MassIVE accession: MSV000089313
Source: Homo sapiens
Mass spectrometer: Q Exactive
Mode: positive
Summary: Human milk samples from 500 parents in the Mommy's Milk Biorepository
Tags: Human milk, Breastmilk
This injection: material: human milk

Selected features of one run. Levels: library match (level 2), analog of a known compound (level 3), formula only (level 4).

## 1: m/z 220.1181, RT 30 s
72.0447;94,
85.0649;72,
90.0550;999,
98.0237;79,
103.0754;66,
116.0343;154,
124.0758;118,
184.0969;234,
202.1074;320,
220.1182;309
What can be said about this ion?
C9H17NO5, seen as [M+H]+. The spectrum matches pantothenic acid, CC(C)(CO)C(O)C(=O)NCCC(=O)O (MSI level 2). Regioisomers cannot be ruled out by MS2. Belongs to Organic oxygen compounds / Organooxygen compounds.
Annotated peaks: 72.0447 = C3H6NO+; 85.0649 = C5H9O+; 90.0550 = C3H8NO2+; 98.0237 = C4H4NO2+; 103.0754 = C5H11O2+ from *C(O)C(C)(C)CO; 116.0343 = C4H6NO3+ from *C(=O)NCCC(=O)O; 124.0758 = C7H10NO+; 184.0969 = C9H14NO3+; 202.1074 = C9H16NO4+; 220.1182 = C9H18NO5+ precursor

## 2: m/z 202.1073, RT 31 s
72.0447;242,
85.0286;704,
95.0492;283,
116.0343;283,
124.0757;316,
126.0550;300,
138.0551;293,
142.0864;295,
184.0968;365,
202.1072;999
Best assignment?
Composition C9H16NO4+; not identified further.
Annotated peaks: 72.0447 = C3H6NO+; 85.0286 = C4H5O2+; 95.0492 = C6H7O+; 116.0343 = C4H6NO3+; 124.0757 = C7H10NO+; 126.0550 = C6H8NO2+; 138.0551 = C7H8NO2+; 142.0864 = C7H12NO2+; 184.0968 = C9H14NO3+; 202.1072 = C9H16NO4+ precursor

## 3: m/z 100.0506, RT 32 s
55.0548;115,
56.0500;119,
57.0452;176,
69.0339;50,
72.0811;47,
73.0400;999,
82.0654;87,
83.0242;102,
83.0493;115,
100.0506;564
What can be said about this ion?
Ion C3H6N3O+, likely [M+H]+ of C3H5N3O; structure open.
Annotated peaks: 57.0452 = C2H5N2+; 73.0400 = C2H5N2O+; 83.0242 = C3H3N2O+; 100.0506 = C3H6N3O+ precursor
Candidates for C3H5N3O [M+H]+, with the chance of each: cyanomethylurea, N#CCNC(N)=O (0.13); 5-amino-1H-imidazol-4-ol, Nc1[nH]cnc1O (0.07); N=C1OC(=N)C1N (in silico) (0.06); 4-amino-1,3-dihydroimidazol-2-one, Nc1c[nH]c(=O)[nH]1 (0.05); 2,5-dihydro-1H-1,3,5-triazin-6-one, O=C1NC=NCN1 (0.05); not listed (0.64)

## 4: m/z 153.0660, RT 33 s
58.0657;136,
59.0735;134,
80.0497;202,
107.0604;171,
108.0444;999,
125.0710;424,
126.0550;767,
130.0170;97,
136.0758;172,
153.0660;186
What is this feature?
Ion C7H9N2O2+, likely [M+H]+ of C7H8N2O2; structure open.
Annotated peaks: 80.0497 = C5H6N+; 107.0604 = C6H7N2+; 108.0444 = C6H6NO+; 125.0710 = C6H9N2O+; 126.0550 = C6H8NO2+; 153.0660 = C7H9N2O2+ precursor

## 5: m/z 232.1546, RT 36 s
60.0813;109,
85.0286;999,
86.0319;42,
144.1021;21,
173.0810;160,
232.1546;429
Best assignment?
CAR 4:0, C11H21NO4, [M+H]+ (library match). Branching and the place of the chain on the backbone are not determined. Belongs to acylcarnitine.
Annotated peaks: 60.0813 = C3H10N+; 85.0286 = C4H5O2+; 144.1021 = C7H14NO2+; 173.0810 = C8H13O4+; 232.1546 = C11H22NO4+ precursor

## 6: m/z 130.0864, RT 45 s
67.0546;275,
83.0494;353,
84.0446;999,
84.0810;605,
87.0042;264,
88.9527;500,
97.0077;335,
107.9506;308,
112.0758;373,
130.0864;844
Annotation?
Composition C6H12NO2+; not identified further.
Annotated peaks: 67.0546 = C5H7+; 83.0494 = C5H7O+; 84.0446 = C4H6NO+; 84.0810 = C5H10N+; 112.0758 = C6H10NO+; 130.0864 = C6H12NO2+ precursor
Candidates, with the chance of each: Afegostat, OCC1CNCC(O)C1O as [M+H-H2O]+ (0.26); Isonipecotic acid, O=C(O)C1CCNCC1 as [M+H]+ (0.05); 2-aminocyclopentanecarboxylic acid, NC1CCCC1C(=O)O as [M+H]+ (0.03); (4-ethyl-5H-1,3-oxazol-4-yl)methanol, CCC1(CO)COC=N1 as [M+H]+ (0.03); not listed (0.63)

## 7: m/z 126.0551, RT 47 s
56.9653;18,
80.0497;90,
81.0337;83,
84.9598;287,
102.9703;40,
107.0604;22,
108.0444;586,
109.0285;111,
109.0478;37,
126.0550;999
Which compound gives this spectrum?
Ion C6H8NO2+, likely [M+H]+ of C6H7NO2; structure open. Likely class: Phenols.
Annotated peaks: 80.0497 = C5H6N+; 81.0337 = C5H5O+; 108.0444 = C6H6NO+; 109.0285 = C6H5O2+; 126.0550 = C6H8NO2+ precursor
Candidates for C6H7NO2 [M+H]+, with the chance of each: 4-aminobenzene-1,3-diol, Nc1ccc(O)cc1O (0.11); 4-Aminocatechol, Nc1ccc(O)c(O)c1 (0.11); 3-aminobenzene-1,2-diol, Nc1cccc(O)c1O (0.07); 2-aminobenzene-1,3-diol, Nc1c(O)cccc1O (0.05); aminohydroquinone, Nc1cc(O)ccc1O (0.04); not listed (0.62)

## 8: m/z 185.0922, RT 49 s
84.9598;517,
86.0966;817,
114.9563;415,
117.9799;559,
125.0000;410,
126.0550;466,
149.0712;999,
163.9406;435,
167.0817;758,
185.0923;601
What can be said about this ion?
Composition C8H13N2O3+; not identified further.
Annotated peaks: 86.0966 = C5H12N+; 126.0550 = C6H8NO2+; 149.0712 = C8H9N2O+; 167.0817 = C8H11N2O2+; 185.0923 = C8H13N2O3+ precursor
Candidates for C8H12N2O3 [M+H]+, with the chance of each: 4-pyrazin-2-ylbutane-1,2,3-triol, OCC(O)C(O)Cc1cnccn1 (0.22); 3-[3-(hydroxymethyl)pyrazin-2-yl]propane-1,2-diol, OCc1nccnc1CC(O)CO (0.06); not listed (0.72)

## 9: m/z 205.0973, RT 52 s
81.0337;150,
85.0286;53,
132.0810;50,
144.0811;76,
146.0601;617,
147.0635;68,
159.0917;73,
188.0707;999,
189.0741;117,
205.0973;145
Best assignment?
Level 3: C11H12N2O2 | [M+H]+ | Tryptophan or isomer | NC(Cc1c[nH]c2ccccc12)C(=O)O Alternative with the same formula: O=C(O)CNCc1c[nH]c2ccccc12. Belongs to Organoheterocyclic compounds > Indoles and derivatives.
Annotated peaks: 132.0810 = C9H10N+; 144.0811 = C10H10N+; 146.0601 = C9H8NO+; 159.0917 = C10H11N2+; 188.0707 = C11H10NO2+; 205.0973 = C11H13N2O2+ precursor

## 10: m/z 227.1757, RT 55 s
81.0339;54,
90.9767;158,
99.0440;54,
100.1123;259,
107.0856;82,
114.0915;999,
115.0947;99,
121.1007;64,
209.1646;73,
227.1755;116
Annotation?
Composition C12H23N2O2+; not identified further.
Annotated peaks: 81.0339 = C5H5O+; 99.0440 = C5H7O2+; 100.1123 = C6H14N+; 107.0856 = C8H11+; 114.0915 = C6H12NO+; 121.1007 = C9H13+; 209.1646 = C12H21N2O+; 227.1755 = C12H23N2O2+ precursor

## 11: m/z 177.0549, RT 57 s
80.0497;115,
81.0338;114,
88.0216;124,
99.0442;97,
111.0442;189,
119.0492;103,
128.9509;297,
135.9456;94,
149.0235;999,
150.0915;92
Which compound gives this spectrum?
Composition C10H9O3+; not identified further. Possibly formed in the source.
Annotated peaks: 81.0338 = C5H5O+; 111.0442 = C6H7O2+; 119.0492 = C8H7O+; 149.0235 = C8H5O3+

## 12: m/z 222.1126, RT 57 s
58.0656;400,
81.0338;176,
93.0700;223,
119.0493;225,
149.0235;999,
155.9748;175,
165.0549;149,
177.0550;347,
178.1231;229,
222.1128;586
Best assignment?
Composition C12H16NO3+; not identified further.
Annotated peaks: 58.0656 = C3H8N+; 81.0338 = C5H5O+; 93.0700 = C7H9+; 119.0493 = C8H7O+; 149.0235 = C8H5O3+; 165.0549 = C9H9O3+; 177.0550 = C10H9O3+; 178.1231 = C11H16NO+; 222.1128 = C12H16NO3+ precursor
Candidates for C12H16NO3 [M]+, with the chance of each: C[N+](C)(C)CC(=O)c1ccc(C(=O)O)cc1 (in silico) (0.10); [2-(1,3-benzodioxol-5-yl)-2-oxoethyl]-trimethylazanium, C[N+](C)(C)CC(=O)c1ccc2c(c1)OCO2 (0.03); not listed (0.87)

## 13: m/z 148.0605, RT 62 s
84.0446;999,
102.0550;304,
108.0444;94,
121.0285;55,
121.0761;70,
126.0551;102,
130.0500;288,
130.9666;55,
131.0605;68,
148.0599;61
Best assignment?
Best structure, with high confidence: glutamic acid, NC(CCC(=O)O)C(=O)O (C5H9NO4, [M+H]+). Likely class: Carboxylic acids and derivatives.
Annotated peaks: 84.0446 = C4H6NO+; 102.0550 = C4H8NO2+; 130.0500 = C5H8NO3+; 148.0599 = C5H10NO4+ precursor
Candidates for C5H9NO4 [M+H]+, with the chance of each: glutamic acid, NC(CCC(=O)O)C(=O)O (0.90); not listed (0.10)

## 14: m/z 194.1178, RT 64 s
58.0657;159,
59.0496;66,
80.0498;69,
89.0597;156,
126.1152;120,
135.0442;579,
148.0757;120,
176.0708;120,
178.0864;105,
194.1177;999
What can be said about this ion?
Composition C11H16NO2+; not identified further.
Annotated peaks: 58.0657 = C3H8N+; 59.0496 = C3H7O+; 80.0498 = C5H6N+; 135.0442 = C8H7O2+; 148.0757 = C9H10NO+; 178.0864 = C10H12NO2+; 194.1177 = C11H16NO2+ precursor
Candidates, with the chance of each: (3-carboxyphenyl)methyl-trimethylazanium, C[N+](C)(C)Cc1cccc(C(=O)O)c1 as [M]+ (0.21); (4-carboxyphenyl)methyl-trimethylazanium, C[N+](C)(C)Cc1ccc(C(=O)O)cc1 as [M]+ (0.15); 1,3-Benzodioxolylbutanamine, CCC(N)Cc1ccc2c(c1)OCO2 as [M+H]+ (0.08); C[N+](C)(C)Cc1ccc2c(c1)OCO2 as [M]+ (in silico) (0.03); not listed (0.53)

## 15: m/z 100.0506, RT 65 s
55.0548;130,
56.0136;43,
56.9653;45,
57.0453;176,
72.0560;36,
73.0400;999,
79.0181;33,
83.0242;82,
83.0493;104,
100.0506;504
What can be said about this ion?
Ion C3H6N3O+, likely [M+H]+ of C3H5N3O; structure open.
Annotated peaks: 56.0136 = C2H2NO+; 57.0453 = C2H5N2+; 73.0400 = C2H5N2O+; 83.0242 = C3H3N2O+; 100.0506 = C3H6N3O+ precursor
Candidates for C3H5N3O [M+H]+, with the chance of each: cyanomethylurea, N#CCNC(N)=O (0.13); 5-amino-1H-imidazol-4-ol, Nc1[nH]cnc1O (0.07); N=C1OC(=N)C1N (in silico) (0.06); 4-amino-1,3-dihydroimidazol-2-one, Nc1c[nH]c(=O)[nH]1 (0.05); 2,5-dihydro-1H-1,3,5-triazin-6-one, O=C1NC=NCN1 (0.05); not listed (0.64)

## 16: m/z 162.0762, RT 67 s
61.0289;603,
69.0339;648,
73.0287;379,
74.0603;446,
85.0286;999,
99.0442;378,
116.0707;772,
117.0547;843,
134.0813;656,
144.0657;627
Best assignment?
Ion C6H12NO4+; neutral C6H11NO4, RDBE 2; structure open.
Annotated peaks: 61.0289 = C2H5O2+; 69.0339 = C4H5O+; 73.0287 = C3H5O2+; 74.0603 = C3H8NO+; 85.0286 = C4H5O2+; 99.0442 = C5H7O2+; 116.0707 = C5H10NO2+; 117.0547 = C5H9O3+; 134.0813 = C5H12NO3+; 144.0657 = C6H10NO3+

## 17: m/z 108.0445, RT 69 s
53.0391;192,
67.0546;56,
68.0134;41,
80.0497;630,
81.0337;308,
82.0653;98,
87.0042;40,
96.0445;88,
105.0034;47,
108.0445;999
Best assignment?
Composition C6H6NO+; not identified further.
Annotated peaks: 53.0391 = C4H5+; 68.0134 = C3H2NO+; 80.0497 = C5H6N+; 81.0337 = C5H5O+; 108.0445 = C6H6NO+ precursor
Candidates, with the chance of each: 3-amino-4-hydroxycyclohexa-2,5-dien-1-one, NC1=CC(=O)C=CC1O as [M+H-H2O]+ (0.18); Pyridine-3-carbaldehyde, O=Cc1cccnc1 as [M+H]+ (0.05); not listed (0.77)

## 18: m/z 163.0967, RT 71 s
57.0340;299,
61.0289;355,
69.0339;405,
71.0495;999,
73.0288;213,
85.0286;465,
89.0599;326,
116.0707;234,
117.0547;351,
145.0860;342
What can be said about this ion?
Composition C7H15O4+; not identified further.
Annotated peaks: 57.0340 = C3H5O+; 61.0289 = C2H5O2+; 69.0339 = C4H5O+; 71.0495 = C4H7O+; 73.0288 = C3H5O2+; 85.0286 = C4H5O2+; 89.0599 = C4H9O2+; 117.0547 = C5H9O3+; 145.0860 = C7H13O3+

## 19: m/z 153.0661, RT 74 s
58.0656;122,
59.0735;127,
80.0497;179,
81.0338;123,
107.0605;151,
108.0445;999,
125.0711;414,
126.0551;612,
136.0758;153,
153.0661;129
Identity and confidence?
Ion C7H9N2O2+, likely [M+H]+ of C7H8N2O2; structure open.
Annotated peaks: 80.0497 = C5H6N+; 81.0338 = C5H5O+; 107.0605 = C6H7N2+; 108.0445 = C6H6NO+; 125.0711 = C6H9N2O+; 126.0551 = C6H8NO2+; 153.0661 = C7H9N2O2+ precursor

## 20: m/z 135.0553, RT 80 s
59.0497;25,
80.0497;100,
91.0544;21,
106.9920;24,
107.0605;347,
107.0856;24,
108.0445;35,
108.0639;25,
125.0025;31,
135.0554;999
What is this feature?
Composition C7H7N2O+; not identified further.
Annotated peaks: 80.0497 = C5H6N+; 107.0605 = C6H7N2+; 108.0445 = C6H6NO+; 135.0554 = C7H7N2O+ precursor

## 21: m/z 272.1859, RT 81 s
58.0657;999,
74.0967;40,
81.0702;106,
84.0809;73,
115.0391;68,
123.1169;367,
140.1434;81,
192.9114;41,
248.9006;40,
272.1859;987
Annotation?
Ion C14H26NO4+, likely [M+H]+ of C14H25NO4; structure open. Likely class: Fatty Acyls.
Annotated peaks: 58.0657 = C3H8N+; 81.0702 = C6H9+; 84.0809 = C5H10N+; 115.0391 = C5H7O3+; 123.1169 = C9H15+; 140.1434 = C9H18N+; 272.1859 = C14H26NO4+ precursor
Candidates for C14H25NO4 [M+H]+, with the chance of each: COC(=O)CCC(=O)OC1CC(C)(C)NC(C)(C)C1 (0.25); CC1(C)CC(OC(=O)CCCC(=O)O)CC(C)(C)N1 (0.23); CC(CC(=O)OC1CC(C)(C)NC(C)(C)C1)C(=O)O (0.04); not listed (0.48)

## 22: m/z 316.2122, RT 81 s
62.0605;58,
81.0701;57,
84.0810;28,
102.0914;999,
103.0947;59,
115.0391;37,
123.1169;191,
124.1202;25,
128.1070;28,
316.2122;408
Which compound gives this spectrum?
Ion C16H30NO5+, likely [M+H]+ of C16H29NO5; structure open. Likely class: Fatty Acyls.
Annotated peaks: 62.0605 = C2H8NO+; 81.0701 = C6H9+; 102.0914 = C5H12NO+; 123.1169 = C9H15+; 316.2122 = C16H30NO5+ precursor
Candidates for C16H29NO5 [M+H]+, with the chance of each: COC(=O)CCC(=O)OCCN1C(C)(C)CC(O)CC1(C)C (0.11); CC1(C)CC(OC(=O)CCCC(=O)O)CC(C)(C)N1CCO (in silico) (0.03); COC(=O)CCC(=O)OC1CC(C)(C)N(CCO)C(C)(C)C1 (in silico) (0.03); not listed (0.83)

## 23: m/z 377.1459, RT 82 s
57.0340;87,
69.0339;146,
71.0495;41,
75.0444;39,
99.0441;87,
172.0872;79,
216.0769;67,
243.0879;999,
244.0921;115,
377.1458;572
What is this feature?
C17H20N4O6, seen as [M+H]+. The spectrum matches Riboflavin, Cc1cc2nc3c(=O)[nH]c(=O)nc-3n(CC(O)C(O)C(O)CO)c2cc1C (MSI level 2). Class: Organoheterocyclic compounds / Pteridines and derivatives.
Annotated peaks: 57.0340 = C3H5O+; 69.0339 = C4H5O+; 71.0495 = C4H7O+; 75.0444 = C3H7O2+; 99.0441 = C5H7O2+; 172.0872 = C10H10N3+; 216.0769 = C11H10N3O2+; 243.0879 = C12H11N4O2+ from *n1c2nc(=O)[nH]c(=O)c-2nc2cc(C)c(C)cc21; 377.1458 = C17H21N4O6+ precursor

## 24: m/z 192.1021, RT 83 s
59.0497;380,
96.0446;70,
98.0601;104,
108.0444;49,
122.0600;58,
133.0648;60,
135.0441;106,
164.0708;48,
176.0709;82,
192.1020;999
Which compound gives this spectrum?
Composition C11H14NO2+; not identified further.
Annotated peaks: 59.0497 = C3H7O+; 96.0446 = C5H6NO+; 98.0601 = C5H8NO+; 108.0444 = C6H6NO+; 122.0600 = C7H8NO+; 133.0648 = C9H9O+; 135.0441 = C8H7O2+; 164.0708 = C9H10NO2+; 176.0709 = C10H10NO2+; 192.1020 = C11H14NO2+ precursor

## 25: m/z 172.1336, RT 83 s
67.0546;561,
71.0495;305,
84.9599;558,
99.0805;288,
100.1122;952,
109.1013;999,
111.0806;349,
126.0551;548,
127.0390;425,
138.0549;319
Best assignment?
Composition C9H18NO2+; not identified further. Possibly formed in the source.
Annotated peaks: 67.0546 = C5H7+; 71.0495 = C4H7O+; 99.0805 = C6H11O+; 109.1013 = C8H13+; 111.0806 = C7H11O+

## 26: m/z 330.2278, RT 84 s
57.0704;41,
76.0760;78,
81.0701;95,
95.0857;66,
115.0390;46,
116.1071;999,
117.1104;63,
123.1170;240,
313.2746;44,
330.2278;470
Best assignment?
Ion C17H32NO5+, likely [M+H]+ of C17H31NO5; structure open. Likely class: Fatty Acyls.
Annotated peaks: 57.0704 = C4H9+; 76.0760 = C3H10NO+; 81.0701 = C6H9+; 95.0857 = C7H11+; 115.0390 = C5H7O3+; 116.1071 = C6H14NO+; 123.1170 = C9H15+; 330.2278 = C17H32NO5+ precursor
Candidates for C17H31NO5 [M+H]+, with the chance of each: COCCN1C(C)(C)CC(OC(=O)CCCC(=O)O)CC1(C)C (in silico) (0.09); COCCN1C(C)(C)CC(OC(=O)CCC(=O)OC)CC1(C)C (in silico) (0.06); not listed (0.85)

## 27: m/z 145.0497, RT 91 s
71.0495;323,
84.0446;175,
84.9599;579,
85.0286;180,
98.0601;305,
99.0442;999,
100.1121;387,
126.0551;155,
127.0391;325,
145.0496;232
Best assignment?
Composition C6H9O4+; not identified further.
Annotated peaks: 71.0495 = C4H7O+; 85.0286 = C4H5O2+; 99.0442 = C5H7O2+; 127.0391 = C6H7O3+; 145.0496 = C6H9O4+ precursor

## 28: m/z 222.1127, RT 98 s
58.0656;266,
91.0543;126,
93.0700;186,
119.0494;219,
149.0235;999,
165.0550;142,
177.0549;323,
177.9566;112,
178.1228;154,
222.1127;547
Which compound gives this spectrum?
Composition C12H16NO3+; not identified further.
Annotated peaks: 58.0656 = C3H8N+; 91.0543 = C7H7+; 93.0700 = C7H9+; 119.0494 = C8H7O+; 149.0235 = C8H5O3+; 165.0550 = C9H9O3+; 177.0549 = C10H9O3+; 178.1228 = C11H16NO+; 222.1127 = C12H16NO3+ precursor
Candidates for C12H16NO3 [M]+, with the chance of each: C[N+](C)(C)CC(=O)c1ccc(C(=O)O)cc1 (in silico) (0.10); [2-(1,3-benzodioxol-5-yl)-2-oxoethyl]-trimethylazanium, C[N+](C)(C)CC(=O)c1ccc2c(c1)OCO2 (0.03); not listed (0.87)

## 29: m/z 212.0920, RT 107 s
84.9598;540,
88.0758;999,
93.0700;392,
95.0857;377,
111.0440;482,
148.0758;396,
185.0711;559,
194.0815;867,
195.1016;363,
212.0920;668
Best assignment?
Composition C10H14NO4+; not identified further.
Annotated peaks: 88.0758 = C4H10NO+; 93.0700 = C7H9+; 95.0857 = C7H11+; 111.0440 = C6H7O2+; 148.0758 = C9H10NO+; 194.0815 = C10H12NO3+; 212.0920 = C10H14NO4+ precursor

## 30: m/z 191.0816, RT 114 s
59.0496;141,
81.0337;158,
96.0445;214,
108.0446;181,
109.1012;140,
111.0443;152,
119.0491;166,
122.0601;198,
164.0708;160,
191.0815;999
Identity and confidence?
Composition C10H11N2O2+; not identified further.
Annotated peaks: 59.0496 = C3H7O+; 81.0337 = C5H5O+; 96.0445 = C5H6NO+; 108.0446 = C6H6NO+; 111.0443 = C6H7O2+; 119.0491 = C8H7O+; 122.0601 = C7H8NO+; 164.0708 = C9H10NO2+; 191.0815 = C10H11N2O2+ precursor
